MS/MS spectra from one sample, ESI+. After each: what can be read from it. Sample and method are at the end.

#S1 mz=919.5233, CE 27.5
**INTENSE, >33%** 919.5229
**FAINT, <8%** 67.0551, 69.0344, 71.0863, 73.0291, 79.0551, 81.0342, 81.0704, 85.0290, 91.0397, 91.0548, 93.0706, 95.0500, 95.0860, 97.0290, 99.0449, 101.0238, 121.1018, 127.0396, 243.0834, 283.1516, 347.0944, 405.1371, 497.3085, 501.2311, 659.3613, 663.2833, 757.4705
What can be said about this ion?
C44H80NaO18+; most likely C44H80O18 as [M+Na]+. No structure assigned. Likely class: Saccharolipids.
Assigned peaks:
919.5229 = C44H80NaO18+ precursor
757.4705 = C38H70NaO13+
663.2833 = C28H48NaO16+
659.3613 = C31H56NaO13+
501.2311 = C22H38NaO11+
497.3085 = C25H46NaO8+
405.1371 = C15H26NaO11+
347.0944 = C12H20NaO10+
283.1516 = C13H24NaO5+
243.0834 = C9H16NaO6+
127.0396 = C6H7O3+
121.1018 = C9H13+
101.0238 = C4H5O3+
99.0449 = C5H7O2+
97.0290 = C5H5O2+
95.0860 = C7H11+
95.0500 = C6H7O+
93.0706 = C7H9+
91.0548 = C7H7+
91.0397 = C3H7O3+
85.0290 = C4H5O2+
81.0704 = C6H9+
81.0342 = C5H5O+
79.0551 = C6H7+
73.0291 = C3H5O2+
71.0863 = C5H11+
69.0344 = C4H5O+
67.0551 = C5H7+

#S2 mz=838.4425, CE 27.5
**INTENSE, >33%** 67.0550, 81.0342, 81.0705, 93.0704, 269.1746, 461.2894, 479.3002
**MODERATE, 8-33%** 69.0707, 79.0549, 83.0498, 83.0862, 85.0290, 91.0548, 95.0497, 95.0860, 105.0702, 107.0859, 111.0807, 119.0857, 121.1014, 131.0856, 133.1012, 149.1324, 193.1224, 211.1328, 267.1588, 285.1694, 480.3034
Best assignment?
C39H68NO18+; most likely C39H64O18 as [M+NH4]+. No structure assigned.
Assigned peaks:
479.3002 = C27H43O7+
461.2894 = C27H41O6+
285.1694 = C15H25O5+
269.1746 = C15H25O4+
267.1588 = C15H23O4+
211.1328 = C12H19O3+
193.1224 = C12H17O2+
149.1324 = C11H17+
133.1012 = C10H13+
131.0856 = C10H11+
121.1014 = C9H13+
119.0857 = C9H11+
111.0807 = C7H11O+
107.0859 = C8H11+
105.0702 = C8H9+
95.0860 = C7H11+
95.0497 = C6H7O+
93.0704 = C7H9+
91.0548 = C7H7+
85.0290 = C4H5O2+
83.0862 = C6H11+
83.0498 = C5H7O+
81.0705 = C6H9+
81.0342 = C5H5O+
79.0549 = C6H7+
69.0707 = C5H9+
67.0550 = C5H7+

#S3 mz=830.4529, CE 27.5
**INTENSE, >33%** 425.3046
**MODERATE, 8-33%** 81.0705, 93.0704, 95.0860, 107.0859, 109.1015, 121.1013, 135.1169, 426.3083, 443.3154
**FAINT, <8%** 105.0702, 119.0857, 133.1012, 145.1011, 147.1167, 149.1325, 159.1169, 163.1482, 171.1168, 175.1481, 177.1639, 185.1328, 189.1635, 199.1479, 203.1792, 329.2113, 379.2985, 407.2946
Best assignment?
C41H68NO16+; most likely C41H64O16 as [M+NH4]+. No structure assigned.
Assigned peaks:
443.3154 = C28H43O4+
425.3046 = C28H41O3+
407.2946 = C28H39O2+
329.2113 = C21H29O3+
203.1792 = C15H23+
189.1635 = C14H21+
185.1328 = C14H17+
177.1639 = C13H21+
175.1481 = C13H19+
171.1168 = C13H15+
163.1482 = C12H19+
149.1325 = C11H17+
145.1011 = C11H13+
135.1169 = C10H15+
133.1012 = C10H13+
121.1013 = C9H13+
119.0857 = C9H11+
109.1015 = C8H13+
107.0859 = C8H11+
105.0702 = C8H9+
95.0860 = C7H11+
93.0704 = C7H9+
81.0705 = C6H9+

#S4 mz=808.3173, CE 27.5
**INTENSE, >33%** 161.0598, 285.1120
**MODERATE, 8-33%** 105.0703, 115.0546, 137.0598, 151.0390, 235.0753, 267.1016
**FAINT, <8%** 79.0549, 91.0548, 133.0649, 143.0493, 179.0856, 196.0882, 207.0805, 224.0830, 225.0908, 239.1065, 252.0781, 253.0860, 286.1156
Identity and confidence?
C42H50NO15+; most likely C42H46O15 as [M+NH4]+. No structure assigned.
Assigned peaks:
285.1120 = C17H17O4+
267.1016 = C17H15O3+
239.1065 = C16H15O2+
235.0753 = C16H11O2+
225.0908 = C15H13O2+
207.0805 = C15H11O+
179.0856 = C14H11+
161.0598 = C10H9O2+
151.0390 = C8H7O3+
137.0598 = C8H9O2+
133.0649 = C9H9O+
115.0546 = C9H7+
105.0703 = C8H9+

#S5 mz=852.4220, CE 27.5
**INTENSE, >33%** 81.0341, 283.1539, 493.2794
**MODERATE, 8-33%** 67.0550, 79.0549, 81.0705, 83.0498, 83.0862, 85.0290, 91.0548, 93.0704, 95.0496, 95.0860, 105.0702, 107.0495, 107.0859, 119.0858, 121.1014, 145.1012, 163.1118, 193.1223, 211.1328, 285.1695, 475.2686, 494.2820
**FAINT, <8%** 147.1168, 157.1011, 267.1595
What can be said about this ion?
C39H66NO19+; most likely C39H62O19 as [M+NH4]+. No structure assigned.
Assigned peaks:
493.2794 = C27H41O8+
475.2686 = C27H39O7+
285.1695 = C15H25O5+
283.1539 = C15H23O5+
267.1595 = C15H23O4+
211.1328 = C12H19O3+
193.1223 = C12H17O2+
163.1118 = C11H15O+
157.1011 = C12H13+
147.1168 = C11H15+
145.1012 = C11H13+
121.1014 = C9H13+
119.0858 = C9H11+
107.0859 = C8H11+
107.0495 = C7H7O+
105.0702 = C8H9+
95.0860 = C7H11+
95.0496 = C6H7O+
93.0704 = C7H9+
91.0548 = C7H7+
85.0290 = C4H5O2+
83.0862 = C6H11+
83.0498 = C5H7O+
81.0705 = C6H9+
81.0341 = C5H5O+
79.0549 = C6H7+
67.0550 = C5H7+

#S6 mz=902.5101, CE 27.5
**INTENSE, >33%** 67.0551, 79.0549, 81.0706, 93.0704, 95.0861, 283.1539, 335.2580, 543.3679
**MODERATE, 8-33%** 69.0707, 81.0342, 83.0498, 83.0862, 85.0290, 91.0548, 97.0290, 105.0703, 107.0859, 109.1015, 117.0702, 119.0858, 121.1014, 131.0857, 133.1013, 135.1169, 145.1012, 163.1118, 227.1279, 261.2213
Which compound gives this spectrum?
C45H76NO17+; most likely C45H72O17 as [M+NH4]+. No structure assigned.
Assigned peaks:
543.3679 = C33H51O6+
335.2580 = C21H35O3+
283.1539 = C15H23O5+
261.2213 = C18H29O+
227.1279 = C12H19O4+
163.1118 = C11H15O+
145.1012 = C11H13+
135.1169 = C10H15+
133.1013 = C10H13+
131.0857 = C10H11+
121.1014 = C9H13+
119.0858 = C9H11+
117.0702 = C9H9+
109.1015 = C8H13+
107.0859 = C8H11+
105.0703 = C8H9+
97.0290 = C5H5O2+
95.0861 = C7H11+
93.0704 = C7H9+
91.0548 = C7H7+
85.0290 = C4H5O2+
83.0862 = C6H11+
83.0498 = C5H7O+
81.0706 = C6H9+
81.0342 = C5H5O+
79.0549 = C6H7+
69.0707 = C5H9+
67.0551 = C5H7+

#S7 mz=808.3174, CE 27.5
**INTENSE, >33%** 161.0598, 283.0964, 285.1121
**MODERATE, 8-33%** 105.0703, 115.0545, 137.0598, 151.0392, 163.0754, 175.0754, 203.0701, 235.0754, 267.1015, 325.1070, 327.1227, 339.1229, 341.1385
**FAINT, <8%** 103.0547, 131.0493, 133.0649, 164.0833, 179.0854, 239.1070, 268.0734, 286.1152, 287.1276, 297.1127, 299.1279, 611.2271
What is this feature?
C42H50NO15+; most likely C42H46O15 as [M+NH4]+. No structure assigned.
Assigned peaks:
611.2271 = C36H35O9+
341.1385 = C20H21O5+
339.1229 = C20H19O5+
327.1227 = C19H19O5+
325.1070 = C19H17O5+
299.1279 = C18H19O4+
297.1127 = C18H17O4+
287.1276 = C17H19O4+
285.1121 = C17H17O4+
283.0964 = C17H15O4+
267.1015 = C17H15O3+
239.1070 = C16H15O2+
235.0754 = C16H11O2+
203.0701 = C12H11O3+
179.0854 = C14H11+
175.0754 = C11H11O2+
163.0754 = C10H11O2+
161.0598 = C10H9O2+
151.0392 = C8H7O3+
137.0598 = C8H9O2+
133.0649 = C9H9O+
131.0493 = C9H7O+
115.0545 = C9H7+
105.0703 = C8H9+
103.0547 = C8H7+

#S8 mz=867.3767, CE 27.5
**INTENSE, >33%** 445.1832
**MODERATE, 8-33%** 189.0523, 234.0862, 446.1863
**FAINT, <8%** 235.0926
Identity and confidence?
Composition C44H60NaO16+; not identified further.
Assigned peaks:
445.1832 = C22H30NaO8+
234.0862 = C11H15NaO4+•
189.0523 = C9H10NaO3+

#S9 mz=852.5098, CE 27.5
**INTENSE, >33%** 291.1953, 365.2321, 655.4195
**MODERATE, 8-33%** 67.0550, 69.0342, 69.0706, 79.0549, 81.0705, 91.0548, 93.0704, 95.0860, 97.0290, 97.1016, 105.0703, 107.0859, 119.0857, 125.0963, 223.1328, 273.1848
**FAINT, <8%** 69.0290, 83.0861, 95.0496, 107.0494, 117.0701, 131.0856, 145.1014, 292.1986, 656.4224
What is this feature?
C45H74NO14+; most likely C45H70O14 as [M+NH4]+. No structure assigned.
Assigned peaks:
655.4195 = C39H59O8+
365.2321 = C21H33O5+
291.1953 = C18H27O3+
273.1848 = C18H25O2+
223.1328 = C13H19O3+
145.1014 = C11H13+
131.0856 = C10H11+
125.0963 = C8H13O+
119.0857 = C9H11+
117.0701 = C9H9+
107.0859 = C8H11+
107.0494 = C7H7O+
105.0703 = C8H9+
97.1016 = C7H13+
97.0290 = C5H5O2+
95.0860 = C7H11+
95.0496 = C6H7O+
93.0704 = C7H9+
91.0548 = C7H7+
83.0861 = C6H11+
81.0705 = C6H9+
79.0549 = C6H7+
69.0706 = C5H9+
69.0342 = C4H5O+
67.0550 = C5H7+

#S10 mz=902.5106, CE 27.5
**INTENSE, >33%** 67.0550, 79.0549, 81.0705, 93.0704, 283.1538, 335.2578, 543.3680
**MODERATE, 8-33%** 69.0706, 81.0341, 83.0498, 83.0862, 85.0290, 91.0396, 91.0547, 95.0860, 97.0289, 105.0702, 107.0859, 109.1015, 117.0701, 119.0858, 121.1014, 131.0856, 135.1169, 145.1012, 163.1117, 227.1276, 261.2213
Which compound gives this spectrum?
C45H76NO17+; most likely C45H72O17 as [M+NH4]+. No structure assigned.
Assigned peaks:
543.3680 = C33H51O6+
335.2578 = C21H35O3+
283.1538 = C15H23O5+
261.2213 = C18H29O+
227.1276 = C12H19O4+
163.1117 = C11H15O+
145.1012 = C11H13+
135.1169 = C10H15+
131.0856 = C10H11+
121.1014 = C9H13+
119.0858 = C9H11+
117.0701 = C9H9+
109.1015 = C8H13+
107.0859 = C8H11+
105.0702 = C8H9+
97.0289 = C5H5O2+
95.0860 = C7H11+
93.0704 = C7H9+
91.0547 = C7H7+
91.0396 = C3H7O3+
85.0290 = C4H5O2+
83.0862 = C6H11+
83.0498 = C5H7O+
81.0705 = C6H9+
81.0341 = C5H5O+
79.0549 = C6H7+
69.0706 = C5H9+
67.0550 = C5H7+

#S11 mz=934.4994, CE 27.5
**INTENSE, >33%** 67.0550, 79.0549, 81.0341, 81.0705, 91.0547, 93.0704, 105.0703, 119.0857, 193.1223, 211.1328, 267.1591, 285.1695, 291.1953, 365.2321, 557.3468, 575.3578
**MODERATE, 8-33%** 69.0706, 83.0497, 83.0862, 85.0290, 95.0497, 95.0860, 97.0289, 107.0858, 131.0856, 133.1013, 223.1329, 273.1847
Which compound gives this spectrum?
C45H76NO19+; most likely C45H72O19 as [M+NH4]+. No structure assigned.
Assigned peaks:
575.3578 = C33H51O8+
557.3468 = C33H49O7+
365.2321 = C21H33O5+
291.1953 = C18H27O3+
285.1695 = C15H25O5+
273.1847 = C18H25O2+
267.1591 = C15H23O4+
223.1329 = C13H19O3+
211.1328 = C12H19O3+
193.1223 = C12H17O2+
133.1013 = C10H13+
131.0856 = C10H11+
119.0857 = C9H11+
107.0858 = C8H11+
105.0703 = C8H9+
97.0289 = C5H5O2+
95.0860 = C7H11+
95.0497 = C6H7O+
93.0704 = C7H9+
91.0547 = C7H7+
85.0290 = C4H5O2+
83.0862 = C6H11+
83.0497 = C5H7O+
81.0705 = C6H9+
81.0341 = C5H5O+
79.0549 = C6H7+
69.0706 = C5H9+
67.0550 = C5H7+

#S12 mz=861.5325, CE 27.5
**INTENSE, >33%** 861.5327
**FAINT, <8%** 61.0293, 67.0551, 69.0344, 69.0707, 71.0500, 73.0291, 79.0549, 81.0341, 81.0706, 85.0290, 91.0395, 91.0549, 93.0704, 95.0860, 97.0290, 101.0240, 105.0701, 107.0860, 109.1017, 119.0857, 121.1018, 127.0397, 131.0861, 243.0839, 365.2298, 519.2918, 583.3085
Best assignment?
C46H78NaO13+; most likely C46H78O13 as [M+Na]+. No structure assigned.
Assigned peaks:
861.5327 = C46H78NaO13+ precursor
583.3085 = C28H48NaO11+
519.2918 = C27H44NaO8+
365.2298 = C19H34NaO5+
243.0839 = C9H16NaO6+
131.0861 = C10H11+
127.0397 = C6H7O3+
121.1018 = C9H13+
119.0857 = C9H11+
109.1017 = C8H13+
107.0860 = C8H11+
105.0701 = C8H9+
101.0240 = C4H5O3+
97.0290 = C5H5O2+
95.0860 = C7H11+
93.0704 = C7H9+
91.0549 = C7H7+
91.0395 = C3H7O3+
85.0290 = C4H5O2+
81.0706 = C6H9+
81.0341 = C5H5O+
79.0549 = C6H7+
73.0291 = C3H5O2+
71.0500 = C4H7O+
69.0707 = C5H9+
69.0344 = C4H5O+
67.0551 = C5H7+
61.0293 = C2H5O2+

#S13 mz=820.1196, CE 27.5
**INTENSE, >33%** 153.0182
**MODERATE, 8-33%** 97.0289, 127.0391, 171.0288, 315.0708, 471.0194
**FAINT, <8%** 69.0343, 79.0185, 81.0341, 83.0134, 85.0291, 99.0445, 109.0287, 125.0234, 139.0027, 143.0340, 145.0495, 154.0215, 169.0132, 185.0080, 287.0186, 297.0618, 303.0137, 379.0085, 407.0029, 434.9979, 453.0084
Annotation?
C34H30NO23+; most likely C34H26O23 as [M+NH4]+. No structure assigned. Likely class: Tannins.
Assigned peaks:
471.0194 = C21H11O13+
315.0708 = C13H15O9+
171.0288 = C7H7O5+
153.0182 = C7H5O4+
145.0495 = C6H9O4+
143.0340 = C6H7O4+
127.0391 = C6H7O3+
109.0287 = C6H5O2+
97.0289 = C5H5O2+
85.0291 = C4H5O2+
81.0341 = C5H5O+
69.0343 = C4H5O+

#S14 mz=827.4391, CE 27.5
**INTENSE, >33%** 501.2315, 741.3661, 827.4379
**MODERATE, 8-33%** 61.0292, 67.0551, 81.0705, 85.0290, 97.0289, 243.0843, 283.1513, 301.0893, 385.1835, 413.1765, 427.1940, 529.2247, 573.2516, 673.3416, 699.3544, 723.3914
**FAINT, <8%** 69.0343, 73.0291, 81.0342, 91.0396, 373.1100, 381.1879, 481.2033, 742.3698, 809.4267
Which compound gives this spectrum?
C40H68NaO16+; most likely C40H68O16 as [M+Na]+. No structure assigned.
Assigned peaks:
827.4379 = C40H68NaO16+ precursor
741.3661 = C35H58NaO15+
723.3914 = C36H60NaO13+
573.2516 = C25H42NaO13+
529.2247 = C23H38NaO12+
501.2315 = C22H38NaO11+
481.2033 = C22H34NaO10+
427.1940 = C19H32NaO9+
413.1765 = C27H25O4+
385.1835 = C17H30NaO8+
381.1879 = C18H30NaO7+
373.1100 = C14H22NaO10+
301.0893 = C11H18NaO8+
283.1513 = C13H24NaO5+
243.0843 = C9H16NaO6+
97.0289 = C5H5O2+
91.0396 = C3H7O3+
85.0290 = C4H5O2+
81.0705 = C6H9+
81.0342 = C5H5O+
73.0291 = C3H5O2+
69.0343 = C4H5O+
67.0551 = C5H7+
61.0292 = C2H5O2+

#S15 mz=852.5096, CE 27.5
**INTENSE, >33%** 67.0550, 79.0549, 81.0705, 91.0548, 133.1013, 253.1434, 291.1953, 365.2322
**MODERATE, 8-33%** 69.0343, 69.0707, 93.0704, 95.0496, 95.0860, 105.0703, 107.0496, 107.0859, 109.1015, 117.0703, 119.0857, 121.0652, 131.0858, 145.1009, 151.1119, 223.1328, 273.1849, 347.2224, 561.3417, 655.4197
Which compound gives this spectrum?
C45H74NO14+; most likely C45H70O14 as [M+NH4]+. No structure assigned.
Assigned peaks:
655.4197 = C39H59O8+
561.3417 = C32H49O8+
365.2322 = C21H33O5+
347.2224 = C21H31O4+
291.1953 = C18H27O3+
273.1849 = C18H25O2+
253.1434 = C14H21O4+
223.1328 = C13H19O3+
151.1119 = C10H15O+
145.1009 = C11H13+
133.1013 = C10H13+
131.0858 = C10H11+
121.0652 = C8H9O+
119.0857 = C9H11+
117.0703 = C9H9+
109.1015 = C8H13+
107.0859 = C8H11+
107.0496 = C7H7O+
105.0703 = C8H9+
95.0860 = C7H11+
95.0496 = C6H7O+
93.0704 = C7H9+
91.0548 = C7H7+
81.0705 = C6H9+
79.0549 = C6H7+
69.0707 = C5H9+
69.0343 = C4H5O+
67.0550 = C5H7+

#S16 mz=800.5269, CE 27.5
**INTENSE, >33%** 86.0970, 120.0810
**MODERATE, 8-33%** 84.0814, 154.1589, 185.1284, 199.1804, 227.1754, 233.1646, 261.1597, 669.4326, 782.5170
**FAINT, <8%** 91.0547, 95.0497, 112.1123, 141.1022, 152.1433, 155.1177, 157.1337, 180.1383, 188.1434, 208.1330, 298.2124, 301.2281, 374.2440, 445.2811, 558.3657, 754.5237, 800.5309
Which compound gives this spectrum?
C42H70N7O8+; most likely C42H69N7O8 as [M+H]+. No structure assigned. Likely class: Carboxylic acids and derivatives.
Assigned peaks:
800.5309 = C42H70N7O8+ precursor
782.5170 = C42H68N7O7+
754.5237 = C41H68N7O6+
669.4326 = C36H57N6O6+
558.3657 = C30H48N5O5+
374.2440 = C21H32N3O3+
261.1597 = C15H21N2O2+
233.1646 = C14H21N2O+
227.1754 = C12H23N2O2+
208.1330 = C12H18NO2+
199.1804 = C11H23N2O+
188.1434 = C13H18N+
185.1284 = C9H17N2O2+
180.1383 = C11H18NO+
157.1337 = C8H17N2O+
155.1177 = C8H15N2O+
154.1589 = C10H20N+
141.1022 = C7H13N2O+
120.0810 = C8H10N+
112.1123 = C7H14N+
95.0497 = C6H7O+
86.0970 = C5H12N+
84.0814 = C5H10N+

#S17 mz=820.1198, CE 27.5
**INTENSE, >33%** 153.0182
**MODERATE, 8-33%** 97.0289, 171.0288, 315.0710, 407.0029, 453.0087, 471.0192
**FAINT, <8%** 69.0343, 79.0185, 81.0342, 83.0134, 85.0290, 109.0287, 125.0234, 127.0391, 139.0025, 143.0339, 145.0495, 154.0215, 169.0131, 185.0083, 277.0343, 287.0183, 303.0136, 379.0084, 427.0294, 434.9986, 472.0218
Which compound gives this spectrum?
C34H30NO23+; most likely C34H26O23 as [M+NH4]+. No structure assigned. Likely class: Tannins.
Assigned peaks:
471.0192 = C21H11O13+
315.0710 = C13H15O9+
171.0288 = C7H7O5+
169.0131 = C7H5O5+
153.0182 = C7H5O4+
145.0495 = C6H9O4+
143.0339 = C6H7O4+
127.0391 = C6H7O3+
97.0289 = C5H5O2+
85.0290 = C4H5O2+
83.0134 = C4H3O2+
81.0342 = C5H5O+
69.0343 = C4H5O+

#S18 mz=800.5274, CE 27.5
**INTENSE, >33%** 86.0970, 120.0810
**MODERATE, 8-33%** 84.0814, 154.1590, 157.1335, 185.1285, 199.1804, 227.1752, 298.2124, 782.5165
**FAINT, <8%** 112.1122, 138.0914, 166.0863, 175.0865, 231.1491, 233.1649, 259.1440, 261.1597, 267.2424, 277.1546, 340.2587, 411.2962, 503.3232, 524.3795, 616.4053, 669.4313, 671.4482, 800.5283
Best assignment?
C42H70N7O8+; most likely C42H69N7O8 as [M+H]+. No structure assigned. Likely class: Carboxylic acids and derivatives.
Assigned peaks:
800.5283 = C42H70N7O8+ precursor
782.5165 = C42H68N7O7+
298.2124 = C15H28N3O3+
277.1546 = C15H21N2O3+
261.1597 = C15H21N2O2+
233.1649 = C14H21N2O+
231.1491 = C14H19N2O+
227.1752 = C12H23N2O2+
199.1804 = C11H23N2O+
185.1285 = C9H17N2O2+
166.0863 = C9H12NO2+
157.1335 = C8H17N2O+
154.1590 = C10H20N+
120.0810 = C8H10N+
86.0970 = C5H12N+
84.0814 = C5H10N+

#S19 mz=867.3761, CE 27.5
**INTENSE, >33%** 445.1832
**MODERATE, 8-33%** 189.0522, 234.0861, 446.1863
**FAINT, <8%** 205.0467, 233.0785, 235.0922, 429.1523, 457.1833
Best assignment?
Composition C44H60NaO16+; not identified further.
Assigned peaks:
445.1832 = C22H30NaO8+
234.0861 = C11H15NaO4+•
205.0467 = C9H10NaO4+
189.0522 = C9H10NaO3+

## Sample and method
Organism listed for the study: Callistemon rigidus
Mass spectrometer: Q Exactive
Project: Reference metabolome of Callistemon rigidus, several tissues, redundant spectra removed
